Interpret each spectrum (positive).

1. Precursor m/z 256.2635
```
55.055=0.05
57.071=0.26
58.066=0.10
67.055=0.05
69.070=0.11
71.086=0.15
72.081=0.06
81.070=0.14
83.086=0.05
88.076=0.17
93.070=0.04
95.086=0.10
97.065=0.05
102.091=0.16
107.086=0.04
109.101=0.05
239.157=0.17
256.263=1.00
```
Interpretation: The ion is C16H34NO+. (p = 0.96). Observed at 275 s.
Ranked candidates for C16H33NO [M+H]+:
  Palmitamide, CCCCCCCCCCCCCCCC(N)=O (0.21)
  not listed (0.79)
Annotated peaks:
  256.263 C16H34NO+ precursor
  109.101 C8H13+
  107.086 C8H11+
  102.091 C5H12NO+
  97.065 C6H9O+
  95.086 C7H11+
  93.070 C7H9+
  88.076 C4H10NO+
  83.086 C6H11+
  81.070 C6H9+
  72.081 C4H10N+
  71.086 C5H11+
  69.070 C5H9+
  67.055 C5H7+
  58.066 C3H8N+
  57.071 C4H9+
  55.055 C4H7+

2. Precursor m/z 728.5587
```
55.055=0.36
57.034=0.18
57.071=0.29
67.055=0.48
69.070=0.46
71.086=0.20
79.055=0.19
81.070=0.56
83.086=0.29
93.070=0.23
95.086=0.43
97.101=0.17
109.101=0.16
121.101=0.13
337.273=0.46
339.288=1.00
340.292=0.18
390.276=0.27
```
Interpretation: The ion is C41H79NO7P+. Class: Glycerophospholipids. (p = 0.91). Observed at 276 s.
Annotated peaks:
  390.276 C20H41NO4P+
  339.288 C21H39O3+
  121.101 C9H13+
  109.101 C8H13+
  97.101 C7H13+
  95.086 C7H11+
  93.070 C7H9+
  83.086 C6H11+
  81.070 C6H9+
  79.055 C6H7+
  71.086 C5H11+
  69.070 C5H9+
  67.055 C5H7+
  57.071 C4H9+
  57.034 C3H5O+
  55.055 C4H7+

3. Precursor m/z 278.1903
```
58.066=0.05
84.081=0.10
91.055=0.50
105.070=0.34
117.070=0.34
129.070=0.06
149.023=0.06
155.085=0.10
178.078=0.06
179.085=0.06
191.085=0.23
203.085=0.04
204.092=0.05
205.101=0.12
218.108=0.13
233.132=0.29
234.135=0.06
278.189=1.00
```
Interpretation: The ion is C20H24N+. (p = 1.00). Observed at 277 s.
Annotated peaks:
  278.189 C20H24N+ precursor
  233.132 C18H17+
  205.101 C16H13+
  191.085 C15H11+
  179.085 C14H11+
  178.078 C14H10+•
  155.085 C12H11+
  129.070 C10H9+
  117.070 C9H9+
  105.070 C8H9+
  91.055 C7H7+
  84.081 C5H10N+
  58.066 C3H8N+

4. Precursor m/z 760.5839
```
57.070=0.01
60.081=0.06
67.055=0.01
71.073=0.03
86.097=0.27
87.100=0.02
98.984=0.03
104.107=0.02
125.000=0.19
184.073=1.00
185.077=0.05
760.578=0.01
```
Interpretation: Fragments are those of a phosphatidylcholine. Mass fits PC 34:1, C42H82NO8P, as [M+H]+. Only the total of carbons and double bonds is known. Observed at 277 s.
Annotated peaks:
  760.578 C42H83NO8P+ precursor
  184.073 C5H15NO4P+
  125.000 C2H6O4P+
  86.097 C5H12N+
  60.081 C3H10N+

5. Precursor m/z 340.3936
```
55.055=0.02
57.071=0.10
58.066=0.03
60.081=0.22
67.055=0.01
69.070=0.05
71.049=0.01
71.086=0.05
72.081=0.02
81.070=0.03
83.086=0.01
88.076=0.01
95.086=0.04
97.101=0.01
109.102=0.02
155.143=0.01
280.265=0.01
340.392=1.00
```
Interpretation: The ion is C23H50N+. (p = 1.00). Observed at 277 s.
Ranked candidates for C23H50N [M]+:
  Eicosyltrimethylammonium, CCCCCCCCCCCCCCCCCCCC[N+](C)(C)C (0.30)
  CC(C)CCCC(C)CCCC(C)CCCC(C)CC[N+](C)(C)C (0.04)
  not listed (0.66)
Annotated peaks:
  340.392 C23H50N+ precursor
  97.101 C7H13+
  83.086 C6H11+
  72.081 C4H10N+
  71.086 C5H11+
  69.070 C5H9+
  60.081 C3H10N+
  58.066 C3H8N+
  57.071 C4H9+
  55.055 C4H7+

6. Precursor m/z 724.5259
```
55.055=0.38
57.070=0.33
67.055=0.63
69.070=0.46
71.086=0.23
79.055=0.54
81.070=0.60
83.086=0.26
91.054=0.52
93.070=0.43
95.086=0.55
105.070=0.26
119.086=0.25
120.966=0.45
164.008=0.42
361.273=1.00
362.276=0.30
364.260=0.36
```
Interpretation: The ion is C41H75NO7P+. Class: Glycerophospholipids. (p = 1.00). Observed at 278 s.
Annotated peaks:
  364.260 C18H39NO4P+
  361.273 C23H37O3+
  119.086 C9H11+
  105.070 C8H9+
  95.086 C7H11+
  93.070 C7H9+
  91.054 C7H7+
  83.086 C6H11+
  81.070 C6H9+
  79.055 C6H7+
  71.086 C5H11+
  69.070 C5H9+
  67.055 C5H7+
  57.070 C4H9+
  55.055 C4H7+

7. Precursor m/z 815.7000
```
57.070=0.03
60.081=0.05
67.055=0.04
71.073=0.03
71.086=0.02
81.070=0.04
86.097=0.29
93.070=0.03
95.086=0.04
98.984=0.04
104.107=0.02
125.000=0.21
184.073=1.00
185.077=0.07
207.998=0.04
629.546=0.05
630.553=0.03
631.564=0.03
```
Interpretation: SM 42:1;O2, C47H95N2O6P, [M+H]+; sphingomyelin by its class-specific fragments. Observed at 278 s.
Annotated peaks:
  184.073 C5H15NO4P+
  125.000 C2H6O4P+
  95.086 C7H11+
  86.097 C5H12N+
  81.070 C6H9+
  60.081 C3H10N+

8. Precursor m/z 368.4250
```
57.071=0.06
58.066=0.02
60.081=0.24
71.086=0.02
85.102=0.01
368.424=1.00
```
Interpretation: The ion is C25H54N+. (p = 0.99). Observed at 279 s.
Annotated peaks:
  368.424 C25H54N+ precursor
  85.102 C6H13+
  71.086 C5H11+
  60.081 C3H10N+
  58.066 C3H8N+
  57.071 C4H9+

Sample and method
Mass spectrometer: Q Exactive Plus
Run type: standard
Method: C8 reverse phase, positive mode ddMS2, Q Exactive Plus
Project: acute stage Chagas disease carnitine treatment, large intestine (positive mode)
